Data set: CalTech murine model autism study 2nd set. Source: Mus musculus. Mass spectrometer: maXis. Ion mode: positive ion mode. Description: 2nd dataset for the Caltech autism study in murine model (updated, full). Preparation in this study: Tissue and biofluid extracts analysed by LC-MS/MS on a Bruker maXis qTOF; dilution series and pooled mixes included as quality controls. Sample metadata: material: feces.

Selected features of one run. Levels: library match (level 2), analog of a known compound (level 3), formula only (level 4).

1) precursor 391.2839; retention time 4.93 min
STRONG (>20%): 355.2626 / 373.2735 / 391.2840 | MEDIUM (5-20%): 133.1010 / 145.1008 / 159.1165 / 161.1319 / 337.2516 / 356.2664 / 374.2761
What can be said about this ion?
Ion formula C24H39O4+; adduct and structure open. Likely class: Steroids and steroid derivatives.
Peaks: 133.1010 C10H13+; 145.1008 C11H13+; 159.1165 C12H15+; 161.1319 C12H17+; 337.2516 C24H33O+ loss of 3 H2O; 355.2626 C24H35O2+ loss of 2 H2O; 373.2735 C24H37O3+ loss of H2O; 391.2840 precursor

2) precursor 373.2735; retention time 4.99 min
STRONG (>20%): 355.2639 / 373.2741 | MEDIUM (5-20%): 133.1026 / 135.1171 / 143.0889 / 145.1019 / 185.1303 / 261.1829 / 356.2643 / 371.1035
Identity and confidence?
Ion formula C24H37O3+; adduct and structure open. Likely class: Steroids and steroid derivatives.
Peaks: 135.1171 C10H15+; 185.1303 C14H17+ loss of C10H20O3; 261.1829 C17H25O2+ loss of C7H12O; 355.2639 C24H35O2+ loss of H2O; 373.2741 precursor

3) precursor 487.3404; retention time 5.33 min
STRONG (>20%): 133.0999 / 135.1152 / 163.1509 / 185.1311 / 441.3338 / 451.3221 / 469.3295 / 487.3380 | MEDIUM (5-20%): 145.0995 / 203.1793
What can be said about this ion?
Ion formula C30H47O5+; adduct and structure open.
Peaks: 133.0999 C10H13+; 135.1152 C10H15+; 145.0995 C11H13+; 185.1311 C14H17+; 203.1793 C15H23+; 441.3338 C29H45O3+ loss of CH2O2; 451.3221 C30H43O3+ loss of 2 H2O; 469.3295 C30H45O4+ loss of H2O; 487.3380 precursor

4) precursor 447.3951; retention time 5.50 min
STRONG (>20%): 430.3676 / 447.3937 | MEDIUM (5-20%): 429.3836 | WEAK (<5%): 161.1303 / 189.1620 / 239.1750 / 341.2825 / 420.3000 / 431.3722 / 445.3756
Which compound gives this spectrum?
Ion formula C28H51N2O2+; adduct and structure open.
Peaks: 189.1620 C14H21+; 239.1750 C13H23N2O2+; 429.3836 C28H49N2O+ loss of H2O; 430.3676 C28H48NO2+ loss of NH3; 447.3937 precursor

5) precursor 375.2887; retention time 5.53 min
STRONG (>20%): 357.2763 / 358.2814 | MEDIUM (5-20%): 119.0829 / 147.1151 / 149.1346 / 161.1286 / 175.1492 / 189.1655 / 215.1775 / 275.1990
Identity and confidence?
Ion formula C24H39O3+; adduct and structure open.
Peaks: 147.1151 C11H15+; 215.1775 C16H23+ loss of C8H16O3; 275.1990 C18H27O2+ loss of C6H12O; 357.2763 C24H37O2+ loss of H2O

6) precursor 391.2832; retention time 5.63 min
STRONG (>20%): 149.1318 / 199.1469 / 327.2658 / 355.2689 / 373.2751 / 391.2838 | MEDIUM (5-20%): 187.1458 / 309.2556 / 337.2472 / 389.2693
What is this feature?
Ion formula C24H39O4+; adduct and structure open.
Peaks: 149.1318 C11H17+; 199.1469 C15H19+ loss of C9H20O4; 309.2556 C23H33+ loss of CH6O4; 327.2658 C23H35O+ loss of CH2O2 + H2O; 373.2751 C24H37O3+ loss of H2O; 391.2838 precursor

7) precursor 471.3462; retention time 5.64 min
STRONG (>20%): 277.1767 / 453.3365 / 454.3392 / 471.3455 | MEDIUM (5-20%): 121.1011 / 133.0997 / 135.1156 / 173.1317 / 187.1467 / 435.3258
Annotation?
Ion formula C30H47O4+; adduct and structure open.
Peaks: 121.1011 C9H13+; 133.0997 C10H13+; 135.1156 C10H15+; 173.1317 C13H17+; 187.1467 C14H19+; 277.1767 C17H25O3+ loss of C13H22O; 435.3258 C30H43O2+ loss of 2 H2O; 453.3365 C30H45O3+ loss of H2O; 471.3455 precursor

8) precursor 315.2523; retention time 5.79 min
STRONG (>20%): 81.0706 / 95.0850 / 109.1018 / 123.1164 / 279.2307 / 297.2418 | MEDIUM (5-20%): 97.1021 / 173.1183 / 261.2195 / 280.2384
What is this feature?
Ion formula C18H35O4+; adduct and structure open.
Peaks: 81.0706 C6H9+; 95.0850 C7H11+; 109.1018 C8H13+; 123.1164 C9H15+ loss of C9H20O4; 261.2195 C18H29O+ loss of 3 H2O; 279.2307 C18H31O2+ loss of 2 H2O; 297.2418 C18H33O3+ loss of H2O

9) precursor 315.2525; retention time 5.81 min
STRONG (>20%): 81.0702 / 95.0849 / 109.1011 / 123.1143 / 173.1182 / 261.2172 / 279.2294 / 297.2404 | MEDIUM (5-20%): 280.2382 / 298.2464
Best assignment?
Ion formula C18H35O4+; adduct and structure open.
Peaks: 81.0702 C6H9+; 95.0849 C7H11+; 109.1011 C8H13+; 279.2294 C18H31O2+ loss of 2 H2O; 297.2404 C18H33O3+ loss of H2O

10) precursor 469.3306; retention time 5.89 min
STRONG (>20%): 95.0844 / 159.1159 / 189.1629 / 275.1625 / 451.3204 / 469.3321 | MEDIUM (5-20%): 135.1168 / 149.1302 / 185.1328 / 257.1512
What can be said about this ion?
Ion formula C30H45O4+; adduct and structure open.
Peaks: 95.0844 C7H11+; 135.1168 C10H15+; 159.1159 C12H15+; 185.1328 C14H17+; 189.1629 C14H21+; 257.1512 C17H21O2+; 275.1625 C17H23O3+ loss of C13H22O; 451.3204 C30H43O3+ loss of H2O; 469.3321 precursor

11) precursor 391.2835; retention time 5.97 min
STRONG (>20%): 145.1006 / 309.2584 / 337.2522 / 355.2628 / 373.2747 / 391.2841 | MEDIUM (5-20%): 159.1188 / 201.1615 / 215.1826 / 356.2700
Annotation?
[M+H]+ of C24H38O4. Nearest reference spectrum 12-Ketolithocholic acid, CC(CCC(=O)O)C1CCC2C3CCC4CC(O)CCC4(C)C3CC(=O)C12C; the fit is partial, so an isomer is as likely.
Peaks: 145.1006 C11H13+; 201.1615 C15H21+ loss of C9H18O4; 309.2584 C23H33+ loss of CH6O4; 337.2522 C24H33O+ loss of 3 H2O; 355.2628 C24H35O2+ loss of 2 H2O; 356.2700 C24H36O2+•; 373.2747 C24H37O3+ loss of H2O; 391.2841 precursor

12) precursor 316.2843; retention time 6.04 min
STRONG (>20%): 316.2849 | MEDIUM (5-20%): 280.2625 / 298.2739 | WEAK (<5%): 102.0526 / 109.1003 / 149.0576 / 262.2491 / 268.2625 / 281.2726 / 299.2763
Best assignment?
Ion formula C18H38NO3+; adduct and structure open.
Ranked candidates for C18H37NO3 [M+H]+: Prosopine, CC(O)CCCCCCCCCCC1CCC(O)C(CO)N1: 14%; something else: 86%
Peaks: 109.1003 C8H13+; 268.2625 C17H34NO+ loss of CH4O2; 280.2625 C18H34NO+ loss of 2 H2O; 298.2739 C18H36NO2+ loss of H2O; 316.2849 precursor

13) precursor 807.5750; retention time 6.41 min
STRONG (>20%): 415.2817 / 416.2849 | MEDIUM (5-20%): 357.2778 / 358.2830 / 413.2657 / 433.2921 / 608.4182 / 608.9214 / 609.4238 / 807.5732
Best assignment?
Ion formula C48H80NaO8+; adduct and structure open. Likely class: Steroids and steroid derivatives.

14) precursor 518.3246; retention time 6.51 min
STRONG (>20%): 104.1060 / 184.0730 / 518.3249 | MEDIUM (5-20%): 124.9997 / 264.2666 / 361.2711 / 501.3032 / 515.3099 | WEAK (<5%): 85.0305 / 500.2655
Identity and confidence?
Fragments are those of a lysophosphatidylcholine. Mass fits LPC 18:3, C26H48NO7P, as [M+H]+. Double-bond position and branching are not determined.
Peaks: 104.1060 C5H14NO+; 124.9997 C2H6O4P+; 184.0730 C5H15NO4P+; 264.2666 C18H34N+; 361.2711 C23H37O3+ loss of C3H12NO4P; 518.3249 precursor

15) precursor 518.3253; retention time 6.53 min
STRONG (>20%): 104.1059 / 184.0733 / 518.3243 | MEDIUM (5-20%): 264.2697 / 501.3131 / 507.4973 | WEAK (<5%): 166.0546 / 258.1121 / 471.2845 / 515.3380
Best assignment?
Fragments are those of a lysophosphatidylcholine. Mass fits LPC 18:3, C26H48NO7P, as [M+H]+. The chain is known only by its carbons and double bonds.
Peaks: 104.1059 C5H14NO+; 184.0733 C5H15NO4P+; 258.1121 C15H16NO3+; 471.2845 C25H44O6P+ loss of CH5NO; 518.3243 precursor

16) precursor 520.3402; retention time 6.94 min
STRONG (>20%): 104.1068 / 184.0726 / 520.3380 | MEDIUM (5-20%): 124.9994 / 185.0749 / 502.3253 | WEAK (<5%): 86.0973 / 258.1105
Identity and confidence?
Lipid: LPC 18:2 (C26H50NO7P, [M+H]+).
Peaks: 104.1068 C5H14NO+; 124.9994 C2H6O4P+; 184.0726 C5H15NO4P+; 502.3253 C26H49NO6P+ loss of H2O; 520.3380 precursor

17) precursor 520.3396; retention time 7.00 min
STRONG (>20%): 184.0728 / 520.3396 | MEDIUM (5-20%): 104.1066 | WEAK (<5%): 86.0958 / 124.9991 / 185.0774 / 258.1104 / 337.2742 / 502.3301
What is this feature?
[M+H]+ of LPC 18:2, C26H50NO7P (rule-based lipid annotation). The chain is known only by its carbons and double bonds.
Peaks: 86.0958 C5H12N+; 104.1066 C5H14NO+; 124.9991 C2H6O4P+; 184.0728 C5H15NO4P+; 502.3301 C26H49NO6P+ loss of H2O; 520.3396 precursor

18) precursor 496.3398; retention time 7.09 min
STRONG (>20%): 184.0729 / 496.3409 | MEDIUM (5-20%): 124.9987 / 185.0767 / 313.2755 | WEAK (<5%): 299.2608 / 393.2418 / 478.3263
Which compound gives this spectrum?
lysophosphatidylcholine; LPC 16:0; C24H50NO7P; [M+H]+. The spectrum gives chain length, not branching or attachment site.
Peaks: 124.9987 C2H6O4P+; 184.0729 C5H15NO4P+; 313.2755 C22H35N+•; 496.3409 precursor

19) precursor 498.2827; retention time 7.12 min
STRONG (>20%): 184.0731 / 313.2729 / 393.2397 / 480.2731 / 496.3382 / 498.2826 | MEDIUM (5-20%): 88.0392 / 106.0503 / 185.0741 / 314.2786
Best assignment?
[M+H]+ of LPS 16:0, C22H44NO9P.
Peaks: 88.0392 C3H6NO2+; 106.0503 C3H8NO3+; 184.0731 C5H15NO4P+; 313.2729 C19H37O3+ loss of C3H8NO6P; 393.2397 C19H38O6P+ loss of C3H7NO3; 480.2731 C22H43NO8P+ loss of H2O; 498.2826 precursor

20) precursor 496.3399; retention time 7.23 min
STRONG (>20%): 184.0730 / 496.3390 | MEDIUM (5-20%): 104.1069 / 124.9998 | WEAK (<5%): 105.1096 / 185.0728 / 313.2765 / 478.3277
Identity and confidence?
Lipid: LPC 16:0 (C24H50NO7P, [M+H]+). Branching and the place of the chain on the backbone are not determined.
Peaks: 104.1069 C5H14NO+; 124.9998 C2H6O4P+; 184.0730 C5H15NO4P+; 478.3277 C24H49NO6P+ loss of H2O; 496.3390 precursor

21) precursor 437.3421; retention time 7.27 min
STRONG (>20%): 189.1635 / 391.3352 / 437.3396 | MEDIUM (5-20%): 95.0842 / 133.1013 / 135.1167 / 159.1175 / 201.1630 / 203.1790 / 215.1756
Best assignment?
Ion formula C30H45O2+; adduct and structure open.
Peaks: 95.0842 C7H11+; 133.1013 C10H13+; 135.1167 C10H15+; 189.1635 C14H21+; 201.1630 C15H21+; 203.1790 C15H23+; 391.3352 C29H43+ loss of CH2O2; 437.3396 precursor

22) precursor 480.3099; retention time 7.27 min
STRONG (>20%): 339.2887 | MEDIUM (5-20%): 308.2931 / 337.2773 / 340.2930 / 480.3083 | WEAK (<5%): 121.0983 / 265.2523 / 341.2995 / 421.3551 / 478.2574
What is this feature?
Level 3: LPE 18:1 | C23H46NO7P | [M+H]+.
Peaks: 308.2931 C20H38NO+ loss of C3H9O6P; 339.2887 C21H39O3+ loss of C2H8NO4P; 480.3083 precursor

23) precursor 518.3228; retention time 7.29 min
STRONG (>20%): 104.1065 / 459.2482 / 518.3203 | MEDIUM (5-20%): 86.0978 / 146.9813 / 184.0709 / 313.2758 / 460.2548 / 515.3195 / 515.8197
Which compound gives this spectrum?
Level 3: C24H50NO7P | [M+Na]+ | LPC 16:0 or isomer. The spectrum gives chain length, not branching or attachment site.
Peaks: 104.1065 C5H14NO+; 146.9813 C2H5NaO4P+; 313.2758 C22H35N+•; 459.2482 C21H41NaO7P+ loss of C3H9N; 518.3203 precursor

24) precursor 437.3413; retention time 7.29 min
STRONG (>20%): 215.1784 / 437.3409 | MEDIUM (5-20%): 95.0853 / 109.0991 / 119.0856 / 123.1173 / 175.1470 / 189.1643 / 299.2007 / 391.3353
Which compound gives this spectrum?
Ion formula C30H45O2+; adduct and structure open. Likely class: Prenol lipids.
Peaks: 95.0853 C7H11+; 119.0856 C9H11+; 123.1173 C9H15+; 175.1470 C13H19+; 189.1643 C14H21+; 215.1784 C16H23+; 299.2007 C20H27O2+ loss of C10H18; 391.3353 C29H43+ loss of CH2O2; 437.3409 precursor

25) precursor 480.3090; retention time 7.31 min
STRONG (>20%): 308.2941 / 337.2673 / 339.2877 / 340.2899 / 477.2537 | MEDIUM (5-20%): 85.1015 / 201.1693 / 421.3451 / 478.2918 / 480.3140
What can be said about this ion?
Lipid: LPE 18:1 (C23H46NO7P, [M+H]+). Double-bond position and branching are not determined.
Peaks: 85.1015 C6H13+; 308.2941 C20H38NO+ loss of C3H9O6P; 339.2877 C21H39O3+ loss of C2H8NO4P

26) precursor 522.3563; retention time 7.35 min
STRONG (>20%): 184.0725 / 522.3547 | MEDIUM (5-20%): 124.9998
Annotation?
Ion formula C26H53NO7P+; adduct and structure open. Likely class: Glycerophospholipids.
Peaks: 124.9998 C2H6O4P+; 184.0725 C5H15NO4P+; 522.3547 precursor

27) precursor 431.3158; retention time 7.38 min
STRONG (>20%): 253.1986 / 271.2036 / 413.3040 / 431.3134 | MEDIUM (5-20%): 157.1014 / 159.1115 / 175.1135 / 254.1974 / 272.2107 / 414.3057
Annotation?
Ion C27H43O4+, likely [M+H]+ of C27H42O4; structure open. Likely class: Steroids and steroid derivatives.
Peaks: 157.1014 C12H13+; 271.2036 C19H27O+ loss of C8H16O3; 272.2107 C19H28O+•; 413.3040 C27H41O3+ loss of H2O; 431.3134 precursor

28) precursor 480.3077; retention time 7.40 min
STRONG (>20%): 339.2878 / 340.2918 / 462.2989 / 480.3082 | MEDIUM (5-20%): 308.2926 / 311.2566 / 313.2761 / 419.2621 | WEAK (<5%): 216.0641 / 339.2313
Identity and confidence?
Lipid: LPE 18:1 (C23H46NO7P, [M+H]+).
Peaks: 308.2926 C20H38NO+ loss of C3H9O6P; 311.2566 C19H35O3+ loss of C4H12NO4P; 339.2878 C21H39O3+ loss of C2H8NO4P; 462.2989 C23H45NO6P+ loss of H2O; 480.3082 precursor

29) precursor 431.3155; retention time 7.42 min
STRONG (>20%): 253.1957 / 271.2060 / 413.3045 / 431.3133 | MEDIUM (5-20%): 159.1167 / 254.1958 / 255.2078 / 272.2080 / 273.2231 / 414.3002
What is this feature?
Ion formula C27H43O4+; adduct and structure open.
Peaks: 159.1167 C12H15+; 253.1957 C19H25+ loss of C8H18O4; 255.2078 C19H27+ loss of C8H16O4; 271.2060 C19H27O+ loss of C8H16O3; 413.3045 C27H41O3+ loss of H2O; 431.3133 precursor

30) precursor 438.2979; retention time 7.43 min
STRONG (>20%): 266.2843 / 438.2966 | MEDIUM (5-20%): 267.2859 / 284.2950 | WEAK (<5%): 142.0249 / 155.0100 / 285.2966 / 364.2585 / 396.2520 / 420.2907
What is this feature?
[M+H]+ of C21H44NO6P. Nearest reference: LPE O-16:1; the fit is partial. (ether lysophosphatidylethanolamine).
Peaks: 142.0249 C2H9NO4P+; 155.0100 C3H8O5P+; 266.2843 C18H36N+ loss of C3H9O6P; 284.2950 C18H38NO+ loss of C3H7O5P; 364.2585 C18H39NO4P+ loss of C3H6O2; 438.2966 precursor

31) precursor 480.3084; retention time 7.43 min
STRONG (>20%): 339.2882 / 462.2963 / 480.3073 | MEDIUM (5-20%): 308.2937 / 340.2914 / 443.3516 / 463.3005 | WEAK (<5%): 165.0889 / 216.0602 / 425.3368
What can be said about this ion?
Fragments are those of a lysophosphatidylethanolamine. Mass fits LPE 18:1, C23H46NO7P, as [M+H]+.
Peaks: 308.2937 C20H38NO+ loss of C3H9O6P; 339.2882 C21H39O3+ loss of C2H8NO4P; 462.2963 C23H45NO6P+ loss of H2O; 480.3073 precursor

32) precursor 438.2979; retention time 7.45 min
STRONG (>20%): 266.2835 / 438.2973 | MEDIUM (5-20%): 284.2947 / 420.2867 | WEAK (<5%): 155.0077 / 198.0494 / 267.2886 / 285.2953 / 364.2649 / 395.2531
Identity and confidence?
[M+H]+ of LPE O-16:1, C21H44NO6P.
Peaks: 266.2835 C18H36N+ loss of C3H9O6P; 284.2947 C18H38NO+ loss of C3H7O5P; 395.2531 C19H40O6P+ loss of C2H5N; 420.2867 C21H43NO5P+ loss of H2O; 438.2973 precursor

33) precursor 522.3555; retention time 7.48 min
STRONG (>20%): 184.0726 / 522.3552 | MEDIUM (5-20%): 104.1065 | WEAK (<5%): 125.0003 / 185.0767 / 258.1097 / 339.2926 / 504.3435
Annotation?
[M+H]+ of LPC 18:1, C26H52NO7P (rule-based lipid annotation). The chain is known only by its carbons and double bonds.
Peaks: 104.1065 C5H14NO+; 125.0003 C2H6O4P+; 184.0726 C5H15NO4P+; 504.3435 C26H51NO6P+ loss of H2O; 522.3552 precursor

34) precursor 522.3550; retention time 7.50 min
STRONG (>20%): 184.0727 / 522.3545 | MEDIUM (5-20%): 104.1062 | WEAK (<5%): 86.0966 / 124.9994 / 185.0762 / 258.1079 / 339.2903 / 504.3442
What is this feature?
Lipid: LPC 18:1 (C26H52NO7P, [M+H]+).
Peaks: 104.1062 C5H14NO+; 124.9994 C2H6O4P+; 184.0727 C5H15NO4P+; 504.3442 C26H51NO6P+ loss of H2O; 522.3545 precursor

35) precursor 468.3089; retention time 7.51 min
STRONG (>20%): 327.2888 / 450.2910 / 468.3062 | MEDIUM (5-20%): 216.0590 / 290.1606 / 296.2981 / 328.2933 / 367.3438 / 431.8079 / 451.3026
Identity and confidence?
lysophosphatidylethanolamine; LPE 17:0; C22H46NO7P; [M+H]+. Branching and the place of the chain on the backbone are not determined.
Peaks: 327.2888 C20H39O3+ loss of C2H8NO4P; 468.3062 precursor

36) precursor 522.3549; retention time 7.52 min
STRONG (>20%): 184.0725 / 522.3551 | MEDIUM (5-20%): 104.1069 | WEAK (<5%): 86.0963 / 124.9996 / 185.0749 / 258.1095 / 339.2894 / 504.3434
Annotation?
Lipid: LPC 18:1 (C26H52NO7P, [M+H]+).
Peaks: 104.1069 C5H14NO+; 124.9996 C2H6O4P+; 184.0725 C5H15NO4P+; 339.2894 C21H39O3+ loss of C5H14NO4P; 504.3434 C26H51NO6P+ loss of H2O; 522.3551 precursor

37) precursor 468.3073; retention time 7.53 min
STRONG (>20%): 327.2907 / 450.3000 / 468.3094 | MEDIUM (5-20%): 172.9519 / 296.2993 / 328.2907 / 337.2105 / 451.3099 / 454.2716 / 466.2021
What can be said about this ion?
Lipid: LPE 17:0 (C22H46NO7P, [M+H]+). Branching and the place of the chain on the backbone are not determined.
Peaks: 337.2105 C16H34O5P+ loss of C6H13NO2; 468.3094 precursor

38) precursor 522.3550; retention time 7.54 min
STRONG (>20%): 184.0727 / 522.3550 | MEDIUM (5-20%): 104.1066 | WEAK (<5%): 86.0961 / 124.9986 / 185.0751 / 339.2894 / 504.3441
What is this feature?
[M+H]+ of LPC 18:1, C26H52NO7P (rule-based lipid annotation). The chain is known only by its carbons and double bonds.
Peaks: 104.1066 C5H14NO+; 124.9986 C2H6O4P+; 184.0727 C5H15NO4P+; 339.2894 C21H39O3+ loss of C5H14NO4P; 504.3441 C26H51NO6P+ loss of H2O; 522.3550 precursor
